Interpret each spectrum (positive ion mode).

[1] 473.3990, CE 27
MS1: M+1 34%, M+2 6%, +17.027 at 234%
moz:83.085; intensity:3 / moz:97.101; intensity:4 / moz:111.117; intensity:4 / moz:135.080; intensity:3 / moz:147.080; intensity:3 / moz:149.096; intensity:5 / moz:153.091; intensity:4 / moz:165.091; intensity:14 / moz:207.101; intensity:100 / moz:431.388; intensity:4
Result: [M+H]+ of alpha-TOCHOPHERYL ACETATE (C31H52O3); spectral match. c12c(C)c(C)c(OC(C)=O)c(C)c1CCC(C)(CCCC(C)CCCC(C)CCCC(C)C)O2 The spectrum does not place double bonds or branches. (Lipids and lipid-like molecules / Prenol lipids). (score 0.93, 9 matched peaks). Retention time: 697 s.
Assigned peaks: 431.388 C29H51O2+ loss of C2H2O; 207.101 C12H15O3+; 165.091 C10H13O2+; 153.091 C9H13O2+; 149.096 C10H13O+; 147.080 C10H11O+; 111.117 C8H15+; 97.101 C7H13+; 83.085 C6H11+

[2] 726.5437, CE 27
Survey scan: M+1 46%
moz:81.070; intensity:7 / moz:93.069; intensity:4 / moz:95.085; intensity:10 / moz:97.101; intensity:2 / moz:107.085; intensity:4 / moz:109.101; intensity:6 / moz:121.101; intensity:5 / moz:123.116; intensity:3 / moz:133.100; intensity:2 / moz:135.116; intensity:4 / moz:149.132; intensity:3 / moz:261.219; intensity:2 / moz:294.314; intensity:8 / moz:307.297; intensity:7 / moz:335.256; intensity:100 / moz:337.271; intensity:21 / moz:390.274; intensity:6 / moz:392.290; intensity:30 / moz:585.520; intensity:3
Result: Ion formula C41H77NO7P+; adduct and structure open. Likely class: Glycerophospholipids. Retention time: 697 s.
Assigned peaks: 337.271 C21H37O3+; 335.256 C21H35O3+; 307.297 C21H39O+; 294.314 C20H40N+; 135.116 C10H15+; 121.101 C9H13+; 109.101 C8H13+; 95.085 C7H11+; 93.069 C7H9+; 81.070 C6H9+

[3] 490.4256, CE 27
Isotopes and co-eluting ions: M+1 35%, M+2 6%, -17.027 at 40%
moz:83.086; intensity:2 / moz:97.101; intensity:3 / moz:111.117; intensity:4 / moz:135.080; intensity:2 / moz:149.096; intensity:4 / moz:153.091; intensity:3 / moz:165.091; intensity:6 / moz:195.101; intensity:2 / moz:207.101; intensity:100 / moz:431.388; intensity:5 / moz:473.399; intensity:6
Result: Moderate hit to alpha-TOCHOPHERYL ACETATE, CC(=O)Oc1c(C)c(C)c2c(c1C)CCC(C)(CCCC(C)CCCC(C)CCCC(C)C)O2; C31H52O3 as [M+NH4]+. The formula is firmer than the structure. The spectrum does not place double bonds or branches. (Prenol lipids). Retention time: 696 s.
Assigned peaks: 431.388 C29H51O2+ loss of C2H5NO; 207.101 C12H15O3+; 195.101 C11H15O3+; 165.091 C10H13O2+; 153.091 C9H13O2+; 149.096 C10H13O+; 135.080 C9H11O+; 111.117 C8H15+; 97.101 C7H13+; 83.086 C6H11+

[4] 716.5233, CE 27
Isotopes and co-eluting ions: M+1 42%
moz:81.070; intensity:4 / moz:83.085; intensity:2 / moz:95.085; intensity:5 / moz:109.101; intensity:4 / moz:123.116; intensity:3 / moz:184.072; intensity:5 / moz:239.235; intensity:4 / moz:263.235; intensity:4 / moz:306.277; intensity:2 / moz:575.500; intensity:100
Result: Ion formula C39H75NO8P+; adduct and structure open. Likely class: Glycerophospholipids. Retention time: 692 s.
Assigned peaks: 575.500 C37H67O4+; 184.072 C5H15NO4P+; 95.085 C7H11+

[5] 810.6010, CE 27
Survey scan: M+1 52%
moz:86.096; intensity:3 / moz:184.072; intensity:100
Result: Likely formula C46H84NO8P ([M+H]+, ion C46H85NO8P+). Likely class: Glycerophospholipids. Retention time: 694 s.
Assigned peaks: 184.072 C5H15NO4P+

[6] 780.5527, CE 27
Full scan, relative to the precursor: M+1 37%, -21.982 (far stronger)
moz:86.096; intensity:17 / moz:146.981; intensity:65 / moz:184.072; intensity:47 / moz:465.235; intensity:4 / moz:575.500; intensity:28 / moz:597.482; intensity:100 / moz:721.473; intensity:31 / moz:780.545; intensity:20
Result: Likely formula C42H80NO8P ([M+Na]+, ion C42H80NNaO8P+). Likely class: Glycerophospholipids. Retention time: 694 s.
Assigned peaks: 780.545 precursor; 721.473 C39H71NaO8P+ loss of C3H9N; 146.981 C2H5NaO4P+; 86.096 C5H12N+

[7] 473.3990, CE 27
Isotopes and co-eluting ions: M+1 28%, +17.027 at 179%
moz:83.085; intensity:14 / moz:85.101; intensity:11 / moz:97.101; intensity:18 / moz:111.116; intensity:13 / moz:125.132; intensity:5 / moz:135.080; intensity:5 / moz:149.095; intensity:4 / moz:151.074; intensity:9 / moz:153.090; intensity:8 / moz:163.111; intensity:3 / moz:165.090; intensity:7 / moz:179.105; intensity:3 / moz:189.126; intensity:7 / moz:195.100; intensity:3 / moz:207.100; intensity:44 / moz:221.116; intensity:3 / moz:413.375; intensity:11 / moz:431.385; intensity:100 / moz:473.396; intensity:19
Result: [M+H]+ of C31H52O3: alpha-TOCHOPHERYL ACETATE, CC(=O)Oc1c(C)c(C)c2c(c1C)CCC(C)(CCCC(C)CCCC(C)CCCC(C)C)O2, or an isomer much like it. Likely class: Prenol lipids. Retention time: 691 s.
Assigned peaks: 473.396 precursor; 431.385 C29H51O2+ loss of C2H2O; 413.375 C29H49O+ loss of C2H4O2; 207.100 C12H15O3+; 189.126 C13H17O+; 165.090 C10H13O2+; 153.090 C9H13O2+; 151.074 C9H11O2+; 149.095 C10H13O+; 135.080 C9H11O+; 125.132 C9H17+; 111.116 C8H15+; 97.101 C7H13+; 85.101 C6H13+; 83.085 C6H11+
Ranked candidates for C31H52O3 [M+H]+: 0.14 alpha-TOCHOPHERYL ACETATE, CC(=O)Oc1c(C)c(C)c2c(c1C)CCC(C)(CCCC(C)CCCC(C)CCCC(C)C)O2; 0.10 CC(=O)Oc1c(C)c(C)c2c(c1C)C(C)C(C)(CCCC(C)CCCC(C)CCCC(C)C)O2; 0.07 CC(=O)Oc1c(C)c(C)c2c(c1C)C(CCC(C)CCCC(C)CCCC(C)C)C(C)(C)CO2; 0.69 none of these

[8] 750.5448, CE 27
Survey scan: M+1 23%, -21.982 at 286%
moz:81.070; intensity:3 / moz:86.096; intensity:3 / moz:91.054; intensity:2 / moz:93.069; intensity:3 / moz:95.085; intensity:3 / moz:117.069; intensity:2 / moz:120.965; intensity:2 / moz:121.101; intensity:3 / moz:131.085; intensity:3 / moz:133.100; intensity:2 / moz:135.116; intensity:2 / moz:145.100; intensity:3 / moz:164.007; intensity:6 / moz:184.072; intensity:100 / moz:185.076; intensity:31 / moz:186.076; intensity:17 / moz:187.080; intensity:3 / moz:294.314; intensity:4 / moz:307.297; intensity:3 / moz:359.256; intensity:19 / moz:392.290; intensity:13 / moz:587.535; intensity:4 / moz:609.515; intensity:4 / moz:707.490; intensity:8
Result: Ion formula C41H78NNaO7P+; adduct and structure open. Likely class: Glycerophospholipids. This ion alone may not settle the call. Retention time: 693 s.
Assigned peaks: 707.490 C39H73NaO7P+ loss of C2H5N; 164.007 C2H8NNaO4P+

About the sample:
Organism: Helicoverpa armigera
MS platform: Thermo Fusion Tribrid Orbitrap
This injection: medium: artificial diet; method: positive mode; time: mid response (12-24 h); treatment: artificial diet with rCanPI-7 protease inhibitor; material: whole larvae; chromatography: Reversed phase; ACQUITY UPLC HSS T3 (100 x 2.1mm,1.8um)
Study: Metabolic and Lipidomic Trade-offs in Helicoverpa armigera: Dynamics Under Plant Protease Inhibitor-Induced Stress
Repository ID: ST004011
